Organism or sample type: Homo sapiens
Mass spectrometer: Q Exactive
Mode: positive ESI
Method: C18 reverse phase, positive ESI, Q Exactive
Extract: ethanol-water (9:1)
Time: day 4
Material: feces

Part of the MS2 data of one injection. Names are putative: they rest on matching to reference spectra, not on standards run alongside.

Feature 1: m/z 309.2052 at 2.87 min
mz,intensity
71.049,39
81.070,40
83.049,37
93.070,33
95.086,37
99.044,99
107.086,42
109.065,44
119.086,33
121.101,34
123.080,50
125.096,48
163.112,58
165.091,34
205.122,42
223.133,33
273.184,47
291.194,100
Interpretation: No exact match. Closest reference: FA 18:3;O2 ([M+H-H2O]+ 293.2111), shifted by +15.9949 (+O). Ion formula C18H29O4+. Treat the relationship as a lead only.
Peak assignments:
  291.194: C18H27O3+
  223.133: C13H19O3+
  205.122: C13H17O2+
  165.091: C10H13O2+
  163.112: C11H15O+
  125.096: C8H13O+
  123.080: C8H11O+
  119.086: C9H11+
  109.065: C7H9O+
  107.086: C8H11+
  99.044: C5H7O2+
  95.086: C7H11+
  93.070: C7H9+
  83.049: C5H7O+
  81.070: C6H9+
  71.049: C4H7O+

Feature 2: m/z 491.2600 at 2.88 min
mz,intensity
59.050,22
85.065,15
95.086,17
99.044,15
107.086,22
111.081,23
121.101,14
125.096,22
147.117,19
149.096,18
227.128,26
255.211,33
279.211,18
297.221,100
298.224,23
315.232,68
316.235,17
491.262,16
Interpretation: The ion is C27H39O8+. Class: Steroids and steroid derivatives.
Peak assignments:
  491.262: precursor
  315.232: C21H31O2+
  297.221: C21H29O+
  279.211: C21H27+
  255.211: C19H27+
  227.128: C12H19O4+
  149.096: C10H13O+
  147.117: C11H15+
  125.096: C8H13O+
  111.081: C7H11O+
  107.086: C8H11+
  99.044: C5H7O2+
  95.086: C7H11+
  85.065: C5H9O+
  59.050: C3H7O+

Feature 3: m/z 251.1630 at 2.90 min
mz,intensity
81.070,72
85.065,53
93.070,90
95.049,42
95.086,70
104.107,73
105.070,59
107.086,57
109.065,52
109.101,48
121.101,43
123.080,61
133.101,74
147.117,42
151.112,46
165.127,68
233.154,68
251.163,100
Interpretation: The ion is C15H23O3+.
Peak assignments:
  251.163: precursor
  233.154: C15H21O2+
  165.127: C11H17O+
  151.112: C10H15O+
  147.117: C11H15+
  133.101: C10H13+
  123.080: C8H11O+
  109.101: C8H13+
  109.065: C7H9O+
  107.086: C8H11+
  105.070: C8H9+
  95.086: C7H11+
  95.049: C6H7O+
  93.070: C7H9+
  85.065: C5H9O+
  81.070: C6H9+

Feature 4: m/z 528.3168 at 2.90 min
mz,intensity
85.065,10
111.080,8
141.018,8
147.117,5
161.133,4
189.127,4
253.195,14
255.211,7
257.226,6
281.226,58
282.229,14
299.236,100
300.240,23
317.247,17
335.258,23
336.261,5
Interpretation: C27H46NO9+; most likely C27H42O9 as [M+NH4]+. No structure assigned. Class: Steroids and steroid derivatives.
Peak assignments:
  335.258: C21H35O3+
  317.247: C21H33O2+
  299.236: C21H31O+
  281.226: C21H29+
  257.226: C19H29+
  255.211: C19H27+
  253.195: C19H25+
  189.127: C13H17O+
  161.133: C12H17+
  147.117: C11H15+
  141.018: C6H5O4+
  111.080: C7H11O+
  85.065: C5H9O+

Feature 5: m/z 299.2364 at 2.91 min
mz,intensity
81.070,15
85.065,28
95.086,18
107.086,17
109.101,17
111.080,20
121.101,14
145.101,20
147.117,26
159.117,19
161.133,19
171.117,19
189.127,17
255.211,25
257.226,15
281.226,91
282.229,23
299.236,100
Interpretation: The ion is C21H31O+. Class: Steroids and steroid derivatives.
Peak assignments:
  299.236: precursor
  281.226: C21H29+
  257.226: C19H29+
  255.211: C19H27+
  189.127: C13H17O+
  171.117: C13H15+
  161.133: C12H17+
  159.117: C12H15+
  147.117: C11H15+
  145.101: C11H13+
  111.080: C7H11O+
  109.101: C8H13+
  107.086: C8H11+
  95.086: C7H11+
  85.065: C5H9O+
  81.070: C6H9+

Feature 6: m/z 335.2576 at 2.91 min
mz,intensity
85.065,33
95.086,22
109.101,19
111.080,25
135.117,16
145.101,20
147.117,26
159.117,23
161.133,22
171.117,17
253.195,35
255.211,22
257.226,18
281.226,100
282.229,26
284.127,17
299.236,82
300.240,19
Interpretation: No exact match. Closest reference: aphidicolin, CC1(CO)C(O)CCC2(C)C1CCC1CC3CC12CCC3(O)CO ([M+H-H2O]+ 321.2424), shifted by +14.0157 (+CH2). Ion formula C21H35O3+. The link is tentative. Co-elutes with 4, which gives this ion as a fragment: possibly formed in the source.
Peak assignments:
  299.236: C21H31O+
  281.226: C21H29+
  257.226: C19H29+
  255.211: C19H27+
  253.195: C19H25+
  171.117: C13H15+
  161.133: C12H17+
  159.117: C12H15+
  147.117: C11H15+
  145.101: C11H13+
  135.117: C10H15+
  109.101: C8H13+
  95.086: C7H11+

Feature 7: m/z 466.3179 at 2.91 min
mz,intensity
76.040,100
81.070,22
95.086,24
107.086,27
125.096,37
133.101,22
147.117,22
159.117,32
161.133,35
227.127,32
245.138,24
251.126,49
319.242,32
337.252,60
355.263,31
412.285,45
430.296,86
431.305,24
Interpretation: Level 3: C26H43NO6 | [M+H]+ | glycocholic acid or isomer | C1CC(C(C)CCC(=O)NCC(=O)O)C2(C)C(O)CC3C(C(O)CC4CC(O)CCC43C)C12 The isomer glycohyocholic acid (CC(CCC(=O)NCC(=O)O)C1CCC2C3C(O)C(O)C4CC(O)CCC4(C)C3CCC12C) fits about as well. (Steroids and steroid derivatives).
Peak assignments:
  430.296: C26H40NO4+
  412.285: C26H38NO3+
  337.252: C24H33O+
  319.242: C24H31+
  161.133: C12H17+
  159.117: C12H15+
  147.117: C11H15+
  133.101: C10H13+
  107.086: C8H11+
  95.086: C7H11+
  81.070: C6H9+
  76.040: C2H6NO2+

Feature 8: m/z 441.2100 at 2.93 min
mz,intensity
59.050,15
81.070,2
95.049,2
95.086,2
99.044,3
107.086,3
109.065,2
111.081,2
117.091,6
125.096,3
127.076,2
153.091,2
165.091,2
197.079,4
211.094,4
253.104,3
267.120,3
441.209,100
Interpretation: C20H34NaO9+; most likely C20H34O9 as [M+Na]+. No structure assigned.
Peak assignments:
  441.209: precursor
  267.120: C12H20NaO5+
  253.104: C11H18NaO5+
  211.094: C9H16NaO4+
  197.079: C8H14NaO4+
  165.091: C10H13O2+
  153.091: C9H13O2+
  127.076: C7H11O2+
  125.096: C8H13O+
  117.091: C6H13O2+
  111.081: C7H11O+
  109.065: C7H9O+
  107.086: C8H11+
  99.044: C5H7O2+
  95.086: C7H11+
  95.049: C6H7O+
  81.070: C6H9+
  59.050: C3H7O+

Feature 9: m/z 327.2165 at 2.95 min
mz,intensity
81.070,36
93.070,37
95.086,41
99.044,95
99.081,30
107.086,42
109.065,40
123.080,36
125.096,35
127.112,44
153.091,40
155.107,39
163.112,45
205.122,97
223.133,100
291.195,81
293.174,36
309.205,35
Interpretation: The ion is C18H31O5+.
Peak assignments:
  309.205: C18H29O4+
  293.174: C17H25O4+
  291.195: C18H27O3+
  223.133: C13H19O3+
  163.112: C11H15O+
  155.107: C9H15O2+
  153.091: C9H13O2+
  127.112: C8H15O+
  125.096: C8H13O+
  123.080: C8H11O+
  109.065: C7H9O+
  107.086: C8H11+
  99.081: C6H11O+
  99.044: C5H7O2+
  95.086: C7H11+
  93.070: C7H9+
  81.070: C6H9+

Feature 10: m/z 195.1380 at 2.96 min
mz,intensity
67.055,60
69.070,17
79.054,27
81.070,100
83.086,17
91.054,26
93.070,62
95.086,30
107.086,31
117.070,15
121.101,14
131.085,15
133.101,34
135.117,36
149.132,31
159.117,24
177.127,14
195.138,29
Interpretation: The ion is C12H19O2+.
Peak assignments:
  195.138: precursor
  177.127: C12H17O+
  159.117: C12H15+
  149.132: C11H17+
  135.117: C10H15+
  133.101: C10H13+
  131.085: C10H11+
  117.070: C9H9+
  107.086: C8H11+
  95.086: C7H11+
  93.070: C7H9+
  91.054: C7H7+
  83.086: C6H11+
  81.070: C6H9+
  79.054: C6H7+
  69.070: C5H9+
  67.055: C5H7+

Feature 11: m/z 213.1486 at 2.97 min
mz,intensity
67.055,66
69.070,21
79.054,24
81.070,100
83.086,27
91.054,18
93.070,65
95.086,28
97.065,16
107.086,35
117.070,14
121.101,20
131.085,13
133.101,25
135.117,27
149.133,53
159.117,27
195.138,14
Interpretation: The ion is C12H21O3+.
Peak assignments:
  195.138: C12H19O2+
  159.117: C12H15+
  149.133: C11H17+
  135.117: C10H15+
  133.101: C10H13+
  131.085: C10H11+
  117.070: C9H9+
  107.086: C8H11+
  97.065: C6H9O+
  95.086: C7H11+
  93.070: C7H9+
  91.054: C7H7+
  83.086: C6H11+
  81.070: C6H9+
  79.054: C6H7+
  69.070: C5H9+
  67.055: C5H7+

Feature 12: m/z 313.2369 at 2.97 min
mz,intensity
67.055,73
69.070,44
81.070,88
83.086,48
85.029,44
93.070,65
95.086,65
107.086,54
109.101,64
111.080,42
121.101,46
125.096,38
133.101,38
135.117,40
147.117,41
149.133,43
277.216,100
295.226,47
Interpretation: The ion is C18H33O4+.
Peak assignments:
  295.226: C18H31O3+
  277.216: C18H29O2+
  149.133: C11H17+
  147.117: C11H15+
  135.117: C10H15+
  133.101: C10H13+
  125.096: C8H13O+
  111.080: C7H11O+
  109.101: C8H13+
  107.086: C8H11+
  95.086: C7H11+
  93.070: C7H9+
  85.029: C4H5O2+
  83.086: C6H11+
  81.070: C6H9+
  69.070: C5H9+
  67.055: C5H7+

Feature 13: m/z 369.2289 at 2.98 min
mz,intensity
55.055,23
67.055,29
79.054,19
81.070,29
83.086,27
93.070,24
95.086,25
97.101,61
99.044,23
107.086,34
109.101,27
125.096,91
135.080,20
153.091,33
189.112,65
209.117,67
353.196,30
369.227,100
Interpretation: The ion is C20H33O6+. Another ion of the same compound would help confirm this.
Peak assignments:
  369.227: precursor
  353.196: C19H29O6+
  209.117: C12H17O3+
  189.112: C9H17O4+
  153.091: C9H13O2+
  135.080: C9H11O+
  125.096: C8H13O+
  109.101: C8H13+
  107.086: C8H11+
  99.044: C5H7O2+
  97.101: C7H13+
  95.086: C7H11+
  93.070: C7H9+
  83.086: C6H11+
  81.070: C6H9+
  79.054: C6H7+
  67.055: C5H7+
  55.055: C4H7+

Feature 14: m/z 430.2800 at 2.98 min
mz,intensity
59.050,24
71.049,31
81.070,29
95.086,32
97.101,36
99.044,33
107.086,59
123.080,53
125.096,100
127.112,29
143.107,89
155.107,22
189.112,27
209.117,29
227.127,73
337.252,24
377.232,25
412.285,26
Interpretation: C22H40NO7+; most likely C22H36O7 as [M+NH4]+. No structure assigned.
Peak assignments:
  377.232: C22H33O5+
  227.127: C12H19O4+
  209.117: C12H17O3+
  189.112: C9H17O4+
  155.107: C9H15O2+
  143.107: C8H15O2+
  127.112: C8H15O+
  125.096: C8H13O+
  123.080: C8H11O+
  107.086: C8H11+
  99.044: C5H7O2+
  97.101: C7H13+
  95.086: C7H11+
  81.070: C6H9+
  71.049: C4H7O+
  59.050: C3H7O+

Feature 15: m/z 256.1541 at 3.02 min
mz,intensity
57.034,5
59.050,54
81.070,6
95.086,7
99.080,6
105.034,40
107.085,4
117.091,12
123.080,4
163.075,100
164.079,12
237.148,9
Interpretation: C13H22NO4+; most likely C13H18O4 as [M+NH4]+. No structure assigned. Class: Benzene and substituted derivatives.
Peak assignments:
  163.075: C10H11O2+
  123.080: C8H11O+
  117.091: C6H13O2+
  107.085: C8H11+
  105.034: C7H5O+
  99.080: C6H11O+
  95.086: C7H11+
  81.070: C6H9+
  59.050: C3H7O+
  57.034: C3H5O+

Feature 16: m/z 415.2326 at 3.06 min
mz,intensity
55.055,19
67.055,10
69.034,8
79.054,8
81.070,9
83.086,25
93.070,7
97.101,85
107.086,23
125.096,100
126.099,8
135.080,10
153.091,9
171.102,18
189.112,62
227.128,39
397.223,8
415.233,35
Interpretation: The ion is C21H35O8+.
Peak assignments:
  415.233: precursor
  397.223: C21H33O7+
  227.128: C12H19O4+
  189.112: C9H17O4+
  171.102: C9H15O3+
  153.091: C9H13O2+
  135.080: C9H11O+
  125.096: C8H13O+
  107.086: C8H11+
  97.101: C7H13+
  93.070: C7H9+
  83.086: C6H11+
  81.070: C6H9+
  79.054: C6H7+
  69.034: C4H5O+
  67.055: C5H7+
  55.055: C4H7+

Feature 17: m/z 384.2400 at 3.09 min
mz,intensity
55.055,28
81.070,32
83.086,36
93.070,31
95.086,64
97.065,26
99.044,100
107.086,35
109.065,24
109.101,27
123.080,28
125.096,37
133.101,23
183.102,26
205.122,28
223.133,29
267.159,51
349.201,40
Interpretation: C20H34NO6+; most likely C20H30O6 as [M+NH4]+. No structure assigned.
Peak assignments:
  349.201: C20H29O5+
  267.159: C15H23O4+
  223.133: C13H19O3+
  205.122: C13H17O2+
  183.102: C10H15O3+
  133.101: C10H13+
  125.096: C8H13O+
  123.080: C8H11O+
  109.101: C8H13+
  109.065: C7H9O+
  107.086: C8H11+
  99.044: C5H7O2+
  97.065: C6H9O+
  95.086: C7H11+
  93.070: C7H9+
  83.086: C6H11+
  81.070: C6H9+
  55.055: C4H7+

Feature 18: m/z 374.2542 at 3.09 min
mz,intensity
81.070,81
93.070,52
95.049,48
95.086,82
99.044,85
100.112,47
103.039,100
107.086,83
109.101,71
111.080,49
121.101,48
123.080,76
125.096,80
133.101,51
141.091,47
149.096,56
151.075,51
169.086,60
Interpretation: The ion is C19H36NO6+.
Peak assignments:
  169.086: C9H13O3+
  151.075: C9H11O2+
  149.096: C10H13O+
  141.091: C8H13O2+
  133.101: C10H13+
  125.096: C8H13O+
  123.080: C8H11O+
  111.080: C7H11O+
  109.101: C8H13+
  107.086: C8H11+
  103.039: C4H7O3+
  99.044: C5H7O2+
  95.086: C7H11+
  95.049: C6H7O+
  93.070: C7H9+
  81.070: C6H9+

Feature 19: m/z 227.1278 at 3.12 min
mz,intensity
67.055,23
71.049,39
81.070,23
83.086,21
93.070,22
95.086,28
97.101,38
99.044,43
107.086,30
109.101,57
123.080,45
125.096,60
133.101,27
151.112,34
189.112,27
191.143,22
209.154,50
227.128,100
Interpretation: The ion is C12H19O4+. May be an in-source fragment.
Peak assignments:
  227.128: precursor
  189.112: C9H17O4+
  151.112: C10H15O+
  133.101: C10H13+
  125.096: C8H13O+
  123.080: C8H11O+
  109.101: C8H13+
  107.086: C8H11+
  99.044: C5H7O2+
  97.101: C7H13+
  95.086: C7H11+
  93.070: C7H9+
  83.086: C6H11+
  81.070: C6H9+
  71.049: C4H7O+
  67.055: C5H7+

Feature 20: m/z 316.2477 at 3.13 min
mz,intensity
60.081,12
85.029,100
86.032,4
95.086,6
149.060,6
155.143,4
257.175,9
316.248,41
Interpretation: [M+H]+ of CAR 10:0, C17H33NO4 (rule-based lipid annotation).
Peak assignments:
  316.248: precursor
  257.175: C14H25O4+
  155.143: C10H19O+
  149.060: C9H9O2+
  95.086: C7H11+
  85.029: C4H5O2+
  60.081: C3H10N+

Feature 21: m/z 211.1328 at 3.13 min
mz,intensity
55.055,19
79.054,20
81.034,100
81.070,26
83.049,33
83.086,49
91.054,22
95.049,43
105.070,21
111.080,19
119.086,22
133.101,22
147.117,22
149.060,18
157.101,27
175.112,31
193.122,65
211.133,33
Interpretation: The ion is C12H19O3+. May be an in-source fragment.
Peak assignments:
  211.133: precursor
  193.122: C12H17O2+
  175.112: C12H15O+
  157.101: C12H13+
  149.060: C9H9O2+
  147.117: C11H15+
  133.101: C10H13+
  119.086: C9H11+
  111.080: C7H11O+
  105.070: C8H9+
  95.049: C6H7O+
  91.054: C7H7+
  83.086: C6H11+
  83.049: C5H7O+
  81.070: C6H9+
  81.034: C5H5O+
  79.054: C6H7+
  55.055: C4H7+

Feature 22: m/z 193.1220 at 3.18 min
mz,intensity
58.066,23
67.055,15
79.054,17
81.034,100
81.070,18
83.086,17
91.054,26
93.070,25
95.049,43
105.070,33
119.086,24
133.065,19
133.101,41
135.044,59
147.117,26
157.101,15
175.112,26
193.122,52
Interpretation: The ion is C12H17O2+.
Peak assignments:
  193.122: precursor
  175.112: C12H15O+
  157.101: C12H13+
  147.117: C11H15+
  135.044: C8H7O2+
  133.101: C10H13+
  133.065: C9H9O+
  119.086: C9H11+
  105.070: C8H9+
  95.049: C6H7O+
  93.070: C7H9+
  91.054: C7H7+
  83.086: C6H11+
  81.070: C6H9+
  81.034: C5H5O+
  79.054: C6H7+
  67.055: C5H7+

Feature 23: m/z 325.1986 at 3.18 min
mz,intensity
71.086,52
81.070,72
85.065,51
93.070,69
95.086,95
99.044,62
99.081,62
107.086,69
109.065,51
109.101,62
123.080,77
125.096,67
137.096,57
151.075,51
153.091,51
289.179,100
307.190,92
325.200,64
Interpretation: The ion is C18H29O5+.
Peak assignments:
  325.200: precursor
  307.190: C18H27O4+
  289.179: C18H25O3+
  153.091: C9H13O2+
  151.075: C9H11O2+
  137.096: C9H13O+
  125.096: C8H13O+
  123.080: C8H11O+
  109.101: C8H13+
  109.065: C7H9O+
  107.086: C8H11+
  99.081: C6H11O+
  99.044: C5H7O2+
  95.086: C7H11+
  93.070: C7H9+
  85.065: C5H9O+
  81.070: C6H9+
  71.086: C5H11+

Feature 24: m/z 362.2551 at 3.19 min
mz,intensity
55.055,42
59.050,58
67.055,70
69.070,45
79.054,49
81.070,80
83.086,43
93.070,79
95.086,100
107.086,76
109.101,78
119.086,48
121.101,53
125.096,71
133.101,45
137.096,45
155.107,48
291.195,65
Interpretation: C18H36NO6+; most likely C18H32O6 as [M+NH4]+. No structure assigned. Class: Fatty Acyls.
Peak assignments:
  291.195: C18H27O3+
  155.107: C9H15O2+
  137.096: C9H13O+
  133.101: C10H13+
  125.096: C8H13O+
  119.086: C9H11+
  109.101: C8H13+
  107.086: C8H11+
  95.086: C7H11+
  93.070: C7H9+
  83.086: C6H11+
  81.070: C6H9+
  79.054: C6H7+
  69.070: C5H9+
  67.055: C5H7+
  59.050: C3H7O+
  55.055: C4H7+

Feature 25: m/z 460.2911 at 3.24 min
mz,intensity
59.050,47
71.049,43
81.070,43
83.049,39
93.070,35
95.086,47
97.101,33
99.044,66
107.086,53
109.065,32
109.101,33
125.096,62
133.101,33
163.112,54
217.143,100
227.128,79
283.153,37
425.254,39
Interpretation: C23H42NO8+; most likely C23H38O8 as [M+NH4]+. No structure assigned.
Peak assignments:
  425.254: C23H37O7+
  283.153: C15H23O5+
  227.128: C12H19O4+
  217.143: C11H21O4+
  163.112: C11H15O+
  133.101: C10H13+
  125.096: C8H13O+
  109.101: C8H13+
  109.065: C7H9O+
  107.086: C8H11+
  99.044: C5H7O2+
  97.101: C7H13+
  95.086: C7H11+
  93.070: C7H9+
  83.049: C5H7O+
  81.070: C6H9+
  71.049: C4H7O+
  59.050: C3H7O+

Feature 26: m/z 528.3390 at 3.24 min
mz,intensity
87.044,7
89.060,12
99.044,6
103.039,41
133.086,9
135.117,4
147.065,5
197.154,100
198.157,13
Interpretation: C24H50NO11+; most likely C24H46O11 as [M+NH4]+. No structure assigned.
Peak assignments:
  197.154: C12H21O2+
  147.065: C6H11O4+
  135.117: C10H15+
  133.086: C6H13O3+
  103.039: C4H7O3+
  99.044: C5H7O2+
  89.060: C4H9O2+
  87.044: C4H7O2+

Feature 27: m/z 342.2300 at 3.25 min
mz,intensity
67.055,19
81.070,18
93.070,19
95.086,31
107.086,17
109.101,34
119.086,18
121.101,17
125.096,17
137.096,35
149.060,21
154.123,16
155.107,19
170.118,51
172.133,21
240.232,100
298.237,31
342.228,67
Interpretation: The ion is C18H32NO5+.
Peak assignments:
  342.228: precursor
  298.237: C17H32NO3+
  240.232: C15H30NO+
  172.133: C9H18NO2+
  170.118: C9H16NO2+
  155.107: C9H15O2+
  154.123: C9H16NO+
  149.060: C9H9O2+
  137.096: C9H13O+
  125.096: C8H13O+
  119.086: C9H11+
  109.101: C8H13+
  107.086: C8H11+
  95.086: C7H11+
  93.070: C7H9+
  81.070: C6H9+
  67.055: C5H7+

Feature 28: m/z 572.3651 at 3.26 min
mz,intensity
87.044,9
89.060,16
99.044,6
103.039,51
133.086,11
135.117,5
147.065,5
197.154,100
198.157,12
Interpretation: C26H54NO12+; most likely C26H50O12 as [M+NH4]+. No structure assigned.
Peak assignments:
  197.154: C12H21O2+
  147.065: C6H11O4+
  135.117: C10H15+
  133.086: C6H13O3+
  103.039: C4H7O3+
  99.044: C5H7O2+
  89.060: C4H9O2+
  87.044: C4H7O2+

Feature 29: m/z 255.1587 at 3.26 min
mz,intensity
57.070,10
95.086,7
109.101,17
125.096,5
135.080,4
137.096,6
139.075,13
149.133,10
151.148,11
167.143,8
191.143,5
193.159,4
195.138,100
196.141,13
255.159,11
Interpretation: The ion is C14H23O4+.
Peak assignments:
  255.159: precursor
  195.138: C12H19O2+
  193.159: C13H21O+
  191.143: C13H19O+
  167.143: C11H19O+
  151.148: C11H19+
  149.133: C11H17+
  139.075: C8H11O2+
  137.096: C9H13O+
  135.080: C9H11O+
  125.096: C8H13O+
  109.101: C8H13+
  95.086: C7H11+
  57.070: C4H9+
